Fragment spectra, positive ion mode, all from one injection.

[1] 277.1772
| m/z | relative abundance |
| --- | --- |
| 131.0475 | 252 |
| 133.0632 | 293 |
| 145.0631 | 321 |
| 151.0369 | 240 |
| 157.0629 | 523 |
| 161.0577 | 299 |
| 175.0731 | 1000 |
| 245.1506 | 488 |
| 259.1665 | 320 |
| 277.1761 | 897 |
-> The ion is C17H25O3+. Confidence 0.99. Retention time: 9.5 min.
Peaks: 131.0475: C9H7O+ (C8H18O2 lost) | 133.0632: C9H9O+ (C8H16O2 lost) | 145.0631: C10H9O+ (C7H16O2 lost) | 151.0369: C8H7O3+ (C9H18 lost) | 161.0577: C10H9O2+ (C7H16O lost) | 175.0731: C11H11O2+ (C6H14O lost) | 245.1506: C16H21O2+ (CH4O lost) | 259.1665: C17H23O2+ (H2O lost) | 277.1761: C17H25O3+ (precursor)

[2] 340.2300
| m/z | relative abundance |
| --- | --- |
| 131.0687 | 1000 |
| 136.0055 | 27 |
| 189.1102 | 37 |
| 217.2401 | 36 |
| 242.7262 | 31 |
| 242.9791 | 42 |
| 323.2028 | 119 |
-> Likely formula C15H30O7 ([M+NH4]+, ion C15H34NO7+). Confidence 0.96. Retention time: 4.8 min.
Structure candidates for C15H30O7 [M+NH4]+, most likely first: CC(O)COC(C)COC(C)COC(C)COC(C)C(=O)O (in silico) 0.16 | not listed 0.84
Peaks: 131.0687: C6H11O3+ | 323.2028: C15H31O7+ (NH3 lost)

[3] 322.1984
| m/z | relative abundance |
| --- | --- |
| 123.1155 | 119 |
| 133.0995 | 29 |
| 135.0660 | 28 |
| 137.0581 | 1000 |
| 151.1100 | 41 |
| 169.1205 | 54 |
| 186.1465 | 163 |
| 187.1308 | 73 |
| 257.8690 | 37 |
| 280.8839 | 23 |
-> Likely formula C18H27NO4 ([M+H]+, ion C18H28NO4+). Likely class: Phenols. Confidence 0.97. Retention time: 6.0 min.
Structure candidates for C18H27NO4 [M+H]+, most likely first: COc1cc(CNC(=O)CCCCC=CC(C)CO)ccc1O 0.08 | COc1cc(CNC(=O)CCCCCCCC(C)=O)ccc1O (in silico) 0.07 | COc1cc(CNC(=O)CCCCC2OC2C(C)C)ccc1O 0.05 | not listed 0.80
Peaks: 123.1155: C9H15+ (C9H13NO4 lost) | 137.0581: C8H9O2+ (C10H19NO2 lost) | 151.1100: C10H15O+ (C8H13NO3 lost) | 169.1205: C10H17O2+ (C8H11NO2 lost) | 186.1465: C10H20NO2+ (C8H8O2 lost) | 187.1308: C10H19O3+ (C8H9NO lost)

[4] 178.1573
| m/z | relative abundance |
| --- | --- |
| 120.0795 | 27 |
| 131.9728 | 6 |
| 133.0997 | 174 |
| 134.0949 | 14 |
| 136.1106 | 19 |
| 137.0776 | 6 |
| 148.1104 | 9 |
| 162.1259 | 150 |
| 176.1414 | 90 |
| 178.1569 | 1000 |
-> Likely formula C12H19N ([M+H]+, ion C12H20N+). Likely class: Benzene and substituted derivatives. Confidence 0.98. Retention time: 1.1 min.
Structure candidates for C12H19N [M+H]+, most likely first: 2,6-Diisopropylaniline, CC(C)c1cccc(C(C)C)c1N 0.31 | not listed 0.69
Peaks: 120.0795: C8H10N+ (C4H10 lost) | 133.0997: C10H13+ (C2H7N lost) | 134.0949: C9H12N+ (C3H8 lost) | 136.1106: C9H14N+ (C3H6 lost) | 148.1104: C10H14N+ (C2H6 lost) | 162.1259: C11H16N+ (CH4 lost) | 178.1569: C12H20N+ (precursor)

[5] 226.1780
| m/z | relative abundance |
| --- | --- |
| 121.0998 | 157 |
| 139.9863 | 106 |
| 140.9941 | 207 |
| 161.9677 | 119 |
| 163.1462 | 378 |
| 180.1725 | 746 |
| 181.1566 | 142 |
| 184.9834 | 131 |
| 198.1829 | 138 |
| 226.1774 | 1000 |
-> The ion is C13H24NO2+. Confidence 1.00. Retention time: 6.3 min.
Peaks: 121.0998: C9H13+ (C4H11NO2 lost) | 163.1462: C12H19+ (CH5NO2 lost) | 180.1725: C12H22N+ (CH2O2 lost) | 181.1566: C12H21O+ (CH3NO lost) | 198.1829: C12H24NO+ (CO lost) | 226.1774: C13H24NO2+ (precursor)

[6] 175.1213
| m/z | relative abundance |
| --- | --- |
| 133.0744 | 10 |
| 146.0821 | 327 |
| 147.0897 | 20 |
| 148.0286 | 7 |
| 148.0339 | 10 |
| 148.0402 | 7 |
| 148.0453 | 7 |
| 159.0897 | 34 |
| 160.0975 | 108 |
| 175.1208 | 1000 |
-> Likely formula C11H14N2 ([M+H]+, ion C11H15N2+). Confidence 0.91. Retention time: 9.4 min.
Structure candidates, most likely first: 6-methyl-2-propyl-1H-benzimidazole, CCCc1nc2ccc(C)cc2[nH]1 as [M+H]+ 0.19 | 1-ethyl-2,3-dimethylbenzimidazol-3-ium, CCn1c(C)[n+](C)c2ccccc21 as [M]+ 0.03 | not listed 0.78
Peaks: 146.0821: C9H10N2+• | 147.0897: C9H11N2+ (C2H4 lost) | 159.0897: C10H11N2+ (CH4 lost) | 160.0975: C10H12N2+• | 175.1208: C11H15N2+ (precursor)

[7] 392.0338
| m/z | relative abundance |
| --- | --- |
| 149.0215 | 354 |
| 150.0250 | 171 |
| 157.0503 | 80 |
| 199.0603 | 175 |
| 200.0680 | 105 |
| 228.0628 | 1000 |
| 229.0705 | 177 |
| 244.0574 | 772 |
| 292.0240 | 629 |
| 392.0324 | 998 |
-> Likely formula C16H13N3O5S2 ([M+H]+, ion C16H14N3O5S2+). Likely class: Benzene and substituted derivatives. Confidence 0.93. Retention time: 4.0 min.
Peaks: 149.0215: C8H5O3+ | 228.0628: C13H10NO3+ (C3H4N2O2S2 lost) | 229.0705: C13H11NO3+• | 244.0574: C13H10NO4+ (C3H4N2OS2 lost) | 292.0240: C13H10NO5S+ (C3H4N2S lost) | 392.0324: C16H14N3O5S2+ (precursor)

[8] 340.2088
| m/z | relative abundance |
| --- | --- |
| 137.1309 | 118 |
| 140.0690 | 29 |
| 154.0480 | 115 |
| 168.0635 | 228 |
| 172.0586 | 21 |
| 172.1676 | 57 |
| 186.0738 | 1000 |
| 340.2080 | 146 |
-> The ion is C18H30NO5+. Confidence 1.00. Retention time: 8.7 min.
Peaks: 137.1309: C10H17+ | 154.0480: C7H8NO3+ (C11H22O2 lost) | 168.0635: C8H10NO3+ (C10H20O2 lost) | 172.1676: C10H22NO+ (C8H8O4 lost) | 186.0738: C8H12NO4+ (C10H18O lost) | 340.2080: C18H30NO5+ (precursor)

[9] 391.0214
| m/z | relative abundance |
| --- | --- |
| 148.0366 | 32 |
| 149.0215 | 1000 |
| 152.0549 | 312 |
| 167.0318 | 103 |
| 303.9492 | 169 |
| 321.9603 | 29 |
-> Not annotated. Retention time: 0.7 min.

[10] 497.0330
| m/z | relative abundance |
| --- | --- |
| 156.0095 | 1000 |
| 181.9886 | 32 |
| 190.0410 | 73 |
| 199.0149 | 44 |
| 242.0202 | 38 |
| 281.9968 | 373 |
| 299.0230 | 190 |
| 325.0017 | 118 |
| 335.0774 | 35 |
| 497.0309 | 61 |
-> Likely formula C17H16N6O6S3 ([M+H]+, ion C17H17N6O6S3+). Likely class: Benzene and substituted derivatives. Confidence 0.95. Retention time: 5.0 min.
Peaks: 156.0095: C6H6NO2S+ | 190.0410: C9H8N3S+ | 299.0230: C10H11N4O3S2+ (C7H6N2O3S lost) | 497.0309: C17H17N6O6S3+ (precursor)

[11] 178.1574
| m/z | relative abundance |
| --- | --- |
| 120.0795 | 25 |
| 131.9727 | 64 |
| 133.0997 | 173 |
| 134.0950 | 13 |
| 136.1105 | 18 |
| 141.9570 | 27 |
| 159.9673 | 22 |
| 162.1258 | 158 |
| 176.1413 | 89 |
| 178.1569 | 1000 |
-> Likely formula C12H19N ([M+H]+, ion C12H20N+). Likely class: Benzene and substituted derivatives. Confidence 0.96. Retention time: 0.4 min.
Structure candidates for C12H19N [M+H]+, most likely first: 2,6-Diisopropylaniline, CC(C)c1cccc(C(C)C)c1N 0.30 | not listed 0.70
Peaks: 120.0795: C8H10N+ (C4H10 lost) | 133.0997: C10H13+ (C2H7N lost) | 134.0950: C9H12N+ (C3H8 lost) | 136.1105: C9H14N+ (C3H6 lost) | 162.1258: C11H16N+ (CH4 lost) | 178.1569: C12H20N+ (precursor)

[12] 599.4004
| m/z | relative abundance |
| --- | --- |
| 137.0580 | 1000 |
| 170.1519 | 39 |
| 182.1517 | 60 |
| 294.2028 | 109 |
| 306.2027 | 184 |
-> The ion is C35H55N2O6+. Confidence 0.97. Retention time: 8.4 min.
Peaks: 137.0580: C8H9O2+ | 182.1517: C11H20NO+ | 294.2028: C17H28NO3+ | 306.2027: C18H28NO3+

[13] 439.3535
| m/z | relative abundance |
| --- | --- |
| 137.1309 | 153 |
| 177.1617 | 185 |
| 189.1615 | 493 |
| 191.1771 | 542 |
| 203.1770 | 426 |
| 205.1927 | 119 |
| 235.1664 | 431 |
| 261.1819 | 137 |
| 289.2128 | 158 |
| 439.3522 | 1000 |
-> The ion is C30H47O2+. Likely class: Prenol lipids. Confidence 1.00. Retention time: 7.9 min.
Peaks: 137.1309: C10H17+ | 177.1617: C13H21+ | 189.1615: C14H21+ | 191.1771: C14H23+ | 203.1770: C15H23+ | 205.1927: C15H25+ | 235.1664: C15H23O2+ | 261.1819: C17H25O2+ (C13H22 lost) | 289.2128: C19H29O2+ (C11H18 lost) | 439.3522: C30H47O2+ (precursor)

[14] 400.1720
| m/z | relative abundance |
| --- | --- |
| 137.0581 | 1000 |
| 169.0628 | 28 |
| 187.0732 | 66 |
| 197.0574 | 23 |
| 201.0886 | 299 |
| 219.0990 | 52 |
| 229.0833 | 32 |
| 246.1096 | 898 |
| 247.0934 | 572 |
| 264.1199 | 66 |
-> The ion is C22H26NO6+. Confidence 0.97. Retention time: 5.4 min.
Peaks: 137.0581: C8H9O2+ | 187.0732: C12H11O2+ | 201.0886: C13H13O2+ (C9H13NO4 lost) | 219.0990: C13H15O3+ (C9H11NO3 lost) | 246.1096: C14H16NO3+ (C8H10O3 lost) | 247.0934: C14H15O4+ (C8H11NO2 lost) | 264.1199: C14H18NO4+ (C8H8O2 lost)

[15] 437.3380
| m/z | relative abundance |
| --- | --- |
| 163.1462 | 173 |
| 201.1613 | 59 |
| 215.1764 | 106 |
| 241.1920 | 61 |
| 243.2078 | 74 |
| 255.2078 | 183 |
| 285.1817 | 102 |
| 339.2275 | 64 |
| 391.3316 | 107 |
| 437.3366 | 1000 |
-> Best ion formula, uncertain: C30H45O2+. Confidence 0.80. Retention time: 8.5 min.
Peaks: 163.1462: C12H19+ | 201.1613: C15H21+ | 215.1764: C16H23+ | 241.1920: C18H25+ (C12H20O2 lost) | 243.2078: C18H27+ (C12H18O2 lost) | 255.2078: C19H27+ (C11H18O2 lost) | 285.1817: C19H25O2+ (C11H20 lost) | 339.2275: C23H31O2+ (C7H14 lost) | 391.3316: C29H43+ (CH2O2 lost) | 437.3366: C30H45O2+ (precursor)

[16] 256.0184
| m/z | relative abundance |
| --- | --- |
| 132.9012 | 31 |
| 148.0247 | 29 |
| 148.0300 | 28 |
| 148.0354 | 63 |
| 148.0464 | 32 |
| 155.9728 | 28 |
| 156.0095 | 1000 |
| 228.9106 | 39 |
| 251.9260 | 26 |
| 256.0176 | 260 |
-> [M+H]+ of C9H9N3O2S2: Sulfathiazole, Nc1ccc(S(=O)(=O)Nc2nccs2)cc1, or an isomer much like it. Likely class: Benzene and substituted derivatives. Confidence 0.91. Retention time: 5.2 min.
Structure candidates for C9H9N3O2S2 [M+H]+, most likely first: Sulfathiazole, Nc1ccc(S(=O)(=O)Nc2nccs2)cc1 0.45 | not listed 0.55
Peaks: 156.0095: C6H6NO2S+ (C3H4N2S lost) | 256.0176: C9H10N3O2S2+ (precursor)

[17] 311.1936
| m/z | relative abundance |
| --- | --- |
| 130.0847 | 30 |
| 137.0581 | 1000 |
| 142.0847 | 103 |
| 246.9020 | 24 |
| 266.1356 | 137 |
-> Likely formula C16H23NO4 ([M+NH4]+, ion C16H27N2O4+). Confidence 0.72. Retention time: 3.1 min.
Peaks: 137.0581: C8H9O2+ (C8H18N2O2 lost) | 142.0847: C7H12NO2+ (C9H15NO2 lost) | 266.1356: C14H20NO4+ (C2H7N lost)

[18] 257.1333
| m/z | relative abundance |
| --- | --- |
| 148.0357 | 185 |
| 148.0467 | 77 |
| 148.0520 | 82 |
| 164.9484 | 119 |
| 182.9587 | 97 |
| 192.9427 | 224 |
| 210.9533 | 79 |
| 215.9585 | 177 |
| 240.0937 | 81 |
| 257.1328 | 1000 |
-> No annotation. Retention time: 4.3 min.

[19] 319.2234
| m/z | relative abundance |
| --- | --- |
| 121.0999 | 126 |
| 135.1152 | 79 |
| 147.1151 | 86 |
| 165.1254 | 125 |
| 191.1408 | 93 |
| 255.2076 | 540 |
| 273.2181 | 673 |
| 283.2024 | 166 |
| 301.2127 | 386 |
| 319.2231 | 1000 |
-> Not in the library, but it fragments like a known compound (C=CC1(C)CC(O)C2(CCC3C(C)(C(=O)O)CCCC3(C)C2=O)C1) offset by -15.9949 = -O. 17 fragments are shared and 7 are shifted. Formula C20H30O3, [M+H]+. The scaffold is a hypothesis. Retention time: 5.6 min.
Peaks: 121.0999: C9H13+ (C11H18O3 lost) | 135.1152: C10H15+ (C10H16O3 lost) | 147.1151: C11H15+ (C9H16O3 lost) | 165.1254: C11H17O+ (C9H14O2 lost) | 191.1408: C13H19O+ (C7H12O2 lost) | 255.2076: C19H27+ (CH2O2 + H2O lost) | 273.2181: C19H29O+ (CH2O2 lost) | 283.2024: C20H27O+ (2 H2O lost) | 301.2127: C20H29O2+ (H2O lost) | 319.2231: C20H31O3+ (precursor)

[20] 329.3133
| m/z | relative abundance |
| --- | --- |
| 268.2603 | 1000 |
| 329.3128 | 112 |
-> The ion is C19H41N2O2+. Confidence 0.96. Retention time: 8.5 min.
Structure candidates for C19H40N2O2 [M+H]+, most likely first: N,N-dimethyl-3-(tetradecanoylamino)propan-1-amine oxide, CCCCCCCCCCCCCC(=O)NCCC[N+](C)(C)[O-] 0.28 | not listed 0.72
Peaks: 268.2603: C17H34NO+ (C2H7NO lost) | 329.3128: C19H41N2O2+ (precursor)

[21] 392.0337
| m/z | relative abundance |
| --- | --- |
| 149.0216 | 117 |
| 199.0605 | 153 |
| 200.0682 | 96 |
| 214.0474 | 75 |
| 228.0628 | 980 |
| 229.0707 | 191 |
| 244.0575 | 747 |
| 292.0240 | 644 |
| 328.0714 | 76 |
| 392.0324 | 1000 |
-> Likely formula C16H13N3O5S2 ([M+H]+, ion C16H14N3O5S2+). Likely class: Benzene and substituted derivatives. Confidence 0.94. Retention time: 4.6 min.
Peaks: 149.0216: C8H5O3+ | 228.0628: C13H10NO3+ (C3H4N2O2S2 lost) | 229.0707: C13H11NO3+• | 244.0575: C13H10NO4+ (C3H4N2OS2 lost) | 292.0240: C13H10NO5S+ (C3H4N2S lost) | 328.0714: C16H14N3O3S+ (O2S lost) | 392.0324: C16H14N3O5S2+ (precursor)

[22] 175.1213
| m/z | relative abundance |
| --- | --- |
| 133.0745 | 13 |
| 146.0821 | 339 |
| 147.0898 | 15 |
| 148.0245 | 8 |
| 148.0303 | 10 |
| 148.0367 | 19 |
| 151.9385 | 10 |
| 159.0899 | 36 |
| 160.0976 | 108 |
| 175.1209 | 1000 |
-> Likely formula C11H14N2 ([M+H]+, ion C11H15N2+). Confidence 0.91. Retention time: 8.6 min.
Structure candidates, most likely first: 6-methyl-2-propyl-1H-benzimidazole, CCCc1nc2ccc(C)cc2[nH]1 as [M+H]+ 0.19 | 1-ethyl-2,3-dimethylbenzimidazol-3-ium, CCn1c(C)[n+](C)c2ccccc21 as [M]+ 0.03 | not listed 0.78
Peaks: 146.0821: C9H10N2+• | 147.0898: C9H11N2+ (C2H4 lost) | 159.0899: C10H11N2+ (CH4 lost) | 160.0976: C10H12N2+• | 175.1209: C11H15N2+ (precursor)

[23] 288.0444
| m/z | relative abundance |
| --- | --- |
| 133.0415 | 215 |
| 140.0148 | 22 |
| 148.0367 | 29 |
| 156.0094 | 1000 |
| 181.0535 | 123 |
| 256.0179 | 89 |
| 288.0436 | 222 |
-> Likely formula C10H13N3O3S2 ([M+H]+, ion C10H14N3O3S2+). Likely class: Benzene and substituted derivatives. Confidence 0.94. Retention time: 3.0 min.
Peaks: 133.0415: C4H9N2OS+ (C6H5NO2S lost) | 156.0094: C6H6NO2S+ (C4H8N2OS lost) | 181.0535: C9H11NOS+• | 256.0179: C9H10N3O2S2+ (CH4O lost) | 288.0436: C10H14N3O3S2+ (precursor)

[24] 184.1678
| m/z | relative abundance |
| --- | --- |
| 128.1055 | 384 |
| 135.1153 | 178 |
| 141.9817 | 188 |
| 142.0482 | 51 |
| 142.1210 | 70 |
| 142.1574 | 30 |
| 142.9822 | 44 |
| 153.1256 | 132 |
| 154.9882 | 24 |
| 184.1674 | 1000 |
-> Likely formula C11H21NO ([M+H]+, ion C11H22NO+). Confidence 0.97. Retention time: 8.8 min.
Peaks: 128.1055: C7H14NO+ (C4H8 lost) | 135.1153: C10H15+ (CH7NO lost) | 142.1210: C8H16NO+ (C3H6 lost) | 142.1574: C9H20N+ (C2H2O lost) | 153.1256: C10H17O+ (CH5N lost) | 184.1674: C11H22NO+ (precursor)

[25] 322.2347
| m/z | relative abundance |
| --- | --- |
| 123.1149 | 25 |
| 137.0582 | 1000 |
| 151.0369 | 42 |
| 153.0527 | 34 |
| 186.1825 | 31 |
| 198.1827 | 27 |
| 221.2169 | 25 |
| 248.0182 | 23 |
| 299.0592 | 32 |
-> The ion is C19H32NO3+. Likely class: Phenols. Confidence 1.00. Retention time: 9.6 min.
Peaks: 137.0582: C8H9O2+ (C11H23NO lost) | 151.0369: C8H7O3+ (C11H25N lost)

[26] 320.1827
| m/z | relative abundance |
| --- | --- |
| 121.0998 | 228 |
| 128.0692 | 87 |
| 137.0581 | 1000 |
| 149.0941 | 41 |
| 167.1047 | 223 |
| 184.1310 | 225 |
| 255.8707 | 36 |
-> The ion is C18H26NO4+. Likely class: Phenols. Confidence 1.00. Retention time: 5.8 min.
Peaks: 121.0998: C9H13+ (C9H13NO4 lost) | 128.0692: C6H10NO2+ (C12H16O2 lost) | 137.0581: C8H9O2+ (C10H17NO2 lost) | 149.0941: C10H13O+ (C8H13NO3 lost) | 167.1047: C10H15O2+ (C8H11NO2 lost) | 184.1310: C10H18NO2+ (C8H8O2 lost)

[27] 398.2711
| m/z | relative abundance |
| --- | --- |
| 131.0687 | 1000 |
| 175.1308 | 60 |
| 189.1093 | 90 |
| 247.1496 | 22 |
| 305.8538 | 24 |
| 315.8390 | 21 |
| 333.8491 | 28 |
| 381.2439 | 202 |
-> Likely formula C18H36O8 ([M+NH4]+, ion C18H40NO8+). Likely class: Organooxygen compounds. Confidence 0.93. Retention time: 5.6 min.
Structure candidates for C18H36O8 [M+NH4]+, most likely first: CC(O)COC(C)COC(C)COC(C)COC(C)COC(C)C(=O)O (in silico) 0.14 | CC(O)COC(C)COC(C)COC(C)C(=O)OC(C)COC(C)CO 0.05 | not listed 0.81
Peaks: 131.0687: C6H11O3+ | 175.1308: C9H19O3+ | 189.1093: C9H17O4+ | 381.2439: C18H37O8+ (NH3 lost)

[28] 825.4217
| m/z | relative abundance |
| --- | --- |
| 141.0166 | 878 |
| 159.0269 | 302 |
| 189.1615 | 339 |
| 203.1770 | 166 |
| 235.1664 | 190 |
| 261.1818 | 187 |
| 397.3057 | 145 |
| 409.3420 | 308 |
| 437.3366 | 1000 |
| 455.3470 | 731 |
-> Likely formula C42H64O16 ([M+H]+, ion C42H65O16+). Likely class: Prenol lipids. Confidence 0.97. Retention time: 7.5 min.
Peaks: 141.0166: C6H5O4+ | 159.0269: C6H7O5+ | 189.1615: C14H21+ | 203.1770: C15H23+ | 235.1664: C15H23O2+ | 261.1818: C17H25O2+ | 397.3057: C27H41O2+ | 409.3420: C29H45O+ | 437.3366: C30H45O2+ | 455.3470: C30H47O3+

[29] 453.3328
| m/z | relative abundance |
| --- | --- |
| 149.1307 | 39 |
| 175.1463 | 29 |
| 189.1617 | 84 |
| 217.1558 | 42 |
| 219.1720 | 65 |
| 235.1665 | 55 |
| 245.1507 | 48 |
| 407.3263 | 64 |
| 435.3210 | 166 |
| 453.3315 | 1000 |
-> The ion is C30H45O3+. Likely class: Prenol lipids. Confidence 1.00. Retention time: 7.1 min.
Peaks: 149.1307: C11H17+ | 175.1463: C13H19+ | 189.1617: C14H21+ | 217.1558: C15H21O+ | 219.1720: C15H23O+ | 235.1665: C15H23O2+ | 245.1507: C16H21O2+ | 407.3263: C29H43O+ (CH2O2 lost) | 435.3210: C30H43O2+ (H2O lost) | 453.3315: C30H45O3+ (precursor)

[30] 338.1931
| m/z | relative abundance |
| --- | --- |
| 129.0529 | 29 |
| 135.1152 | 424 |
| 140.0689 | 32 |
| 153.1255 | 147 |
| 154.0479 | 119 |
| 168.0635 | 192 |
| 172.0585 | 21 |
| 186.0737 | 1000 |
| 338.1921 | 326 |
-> The ion is C18H28NO5+. Confidence 1.00. Retention time: 8.3 min.
Peaks: 135.1152: C10H15+ | 153.1255: C10H17O+ (C8H11NO4 lost) | 154.0479: C7H8NO3+ (C11H20O2 lost) | 168.0635: C8H10NO3+ (C10H18O2 lost) | 186.0737: C8H12NO4+ (C10H16O lost) | 338.1921: C18H28NO5+ (precursor)

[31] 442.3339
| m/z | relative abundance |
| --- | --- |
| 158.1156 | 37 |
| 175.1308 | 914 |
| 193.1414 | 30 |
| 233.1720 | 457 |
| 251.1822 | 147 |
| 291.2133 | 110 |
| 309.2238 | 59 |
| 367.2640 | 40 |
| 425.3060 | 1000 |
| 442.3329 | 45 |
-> Likely formula C21H44O8 ([M+NH4]+, ion C21H48NO8+). Likely class: Organooxygen compounds. Confidence 0.91. Retention time: 6.1 min.
Peaks: 175.1308: C9H19O3+ | 233.1720: C12H25O4+ | 251.1822: C12H27O5+ (C9H21NO3 lost) | 309.2238: C15H33O6+ (C6H15NO2 lost) | 367.2640: C18H39O7+ (C3H9NO lost) | 425.3060: C21H45O8+ (NH3 lost) | 442.3329: C21H48NO8+ (precursor)

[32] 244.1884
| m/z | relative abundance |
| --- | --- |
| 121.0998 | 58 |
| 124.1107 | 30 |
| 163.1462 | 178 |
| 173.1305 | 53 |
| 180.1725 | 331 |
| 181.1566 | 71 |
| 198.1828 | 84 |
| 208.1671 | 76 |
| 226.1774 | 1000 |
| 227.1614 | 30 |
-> Likely formula C13H25NO3 ([M+H]+, ion C13H26NO3+). Likely class: Fatty Acyls. Confidence 0.96. Retention time: 6.3 min.
Structure candidates for C13H25NO3 [M+H]+, most likely first: 13-amino-13-oxotridecanoic acid, NC(=O)CCCCCCCCCCCC(=O)O (in silico) 0.21 | not listed 0.79
Peaks: 121.0998: C9H13+ (C4H13NO3 lost) | 163.1462: C12H19+ (CH7NO3 lost) | 173.1305: C13H17+ (H9NO3 lost) | 180.1725: C12H22N+ (CH2O2 + H2O lost) | 181.1566: C12H21O+ (CH5NO2 lost) | 198.1828: C12H24NO+ (CH2O2 lost) | 208.1671: C13H22NO+ (2 H2O lost) | 226.1774: C13H24NO2+ (H2O lost)

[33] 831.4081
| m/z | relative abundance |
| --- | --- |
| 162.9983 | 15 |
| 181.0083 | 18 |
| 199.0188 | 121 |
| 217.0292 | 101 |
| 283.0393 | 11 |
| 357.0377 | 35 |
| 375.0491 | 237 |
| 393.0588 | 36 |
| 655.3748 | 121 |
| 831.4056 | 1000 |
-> Likely formula C42H64O15 ([M+Na]+, ion C42H64NaO15+). Confidence 0.98. Retention time: 7.9 min.
Structure candidates for C42H64O15 [M+Na]+, most likely first: Oleanane -2H, +1O, 1COOH, O-HexA-HexA, CC1(C(=O)O)CCC2(C)CCC3(C)C(=CCC4C5(C)CCC(OC6OC(C(=O)O)C(O)C(O)C6OC6OC(C(=O)O)C(O)C(O)C6O)C(C)(C)C5CCC43C)C2C1 0.10 | not listed 0.90
Peaks: 162.9983: C6H4NaO4+ | 181.0083: C6H6NaO5+ | 199.0188: C6H8NaO6+ | 217.0292: C6H10NaO7+ | 283.0393: C10H12NaO8+ | 357.0377: C12H14NaO11+ | 375.0491: C12H16NaO12+ | 393.0588: C12H18NaO13+ | 655.3748: C36H56NaO9+ (C6H8O6 lost) | 831.4056: C42H64NaO15+ (precursor)

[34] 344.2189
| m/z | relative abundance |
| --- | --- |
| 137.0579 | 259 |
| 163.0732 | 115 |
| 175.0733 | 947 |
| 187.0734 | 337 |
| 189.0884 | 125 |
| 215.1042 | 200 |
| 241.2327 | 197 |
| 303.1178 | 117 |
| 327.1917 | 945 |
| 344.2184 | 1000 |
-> The ion is C21H30NO3+. Confidence 0.98. Retention time: 7.9 min.
Peaks: 137.0579: C8H9O2+ | 163.0732: C10H11O2+ (C11H19NO lost) | 175.0733: C11H11O2+ (C10H19NO lost) | 187.0734: C12H11O2+ (C9H19NO lost) | 189.0884: C12H13O2+ (C9H17NO lost) | 215.1042: C14H15O2+ (C7H15NO lost) | 327.1917: C21H27O3+ (NH3 lost) | 344.2184: C21H30NO3+ (precursor)

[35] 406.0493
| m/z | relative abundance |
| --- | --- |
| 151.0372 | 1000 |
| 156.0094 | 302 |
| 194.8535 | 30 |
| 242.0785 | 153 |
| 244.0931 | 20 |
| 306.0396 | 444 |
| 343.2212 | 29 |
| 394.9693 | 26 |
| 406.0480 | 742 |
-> Likely formula C17H15N3O5S2 ([M+H]+, ion C17H16N3O5S2+). Likely class: Benzene and substituted derivatives. Confidence 0.99. Retention time: 4.8 min.
Peaks: 151.0372: C8H7O3+ | 156.0094: C6H6NO2S+ | 242.0785: C14H12NO3+ (C3H4N2O2S2 lost) | 306.0396: C14H12NO5S+ (C3H4N2S lost) | 406.0480: C17H16N3O5S2+ (precursor)

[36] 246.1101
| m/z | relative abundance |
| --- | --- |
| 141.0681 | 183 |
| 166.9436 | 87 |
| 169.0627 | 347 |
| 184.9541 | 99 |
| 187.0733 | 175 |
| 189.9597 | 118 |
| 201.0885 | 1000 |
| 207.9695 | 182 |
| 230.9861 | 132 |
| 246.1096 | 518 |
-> The ion is C14H16NO3+. Confidence 1.00. Retention time: 5.4 min.
Peaks: 141.0681: C11H9+ (C3H7NO3 lost) | 169.0627: C12H9O+ (C2H7NO2 lost) | 187.0733: C12H11O2+ (C2H5NO lost) | 201.0885: C13H13O2+ (CH3NO lost) | 246.1096: C14H16NO3+ (precursor)

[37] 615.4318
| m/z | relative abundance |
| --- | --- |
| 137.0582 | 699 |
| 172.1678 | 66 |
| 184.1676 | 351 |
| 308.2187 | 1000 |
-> The ion is C36H59N2O6+. Likely class: Phenols. Confidence 0.99. Retention time: 8.8 min.
Peaks: 137.0582: C8H9O2+ | 172.1678: C10H22NO+ | 184.1676: C11H22NO+ | 308.2187: C18H30NO3+

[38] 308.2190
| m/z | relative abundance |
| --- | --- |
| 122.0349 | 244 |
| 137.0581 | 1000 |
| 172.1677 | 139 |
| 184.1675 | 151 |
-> The ion is C18H30NO3+. Likely class: Phenols. Confidence 1.00. Retention time: 8.8 min.
Peaks: 122.0349: C7H6O2+• | 137.0581: C8H9O2+ (C10H21NO lost) | 172.1677: C10H22NO+ (C8H8O2 lost) | 184.1675: C11H22NO+ (C7H8O2 lost)

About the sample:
Acquired on: Orbitrap Fusion
Preparation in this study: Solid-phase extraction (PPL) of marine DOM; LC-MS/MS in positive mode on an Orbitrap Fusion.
Run details: method: positive mode MS2, Orbitrap Fusion; run type: pooled QC
Dataset: DOM Interlab-LCMS 2021 - lab20
Accession: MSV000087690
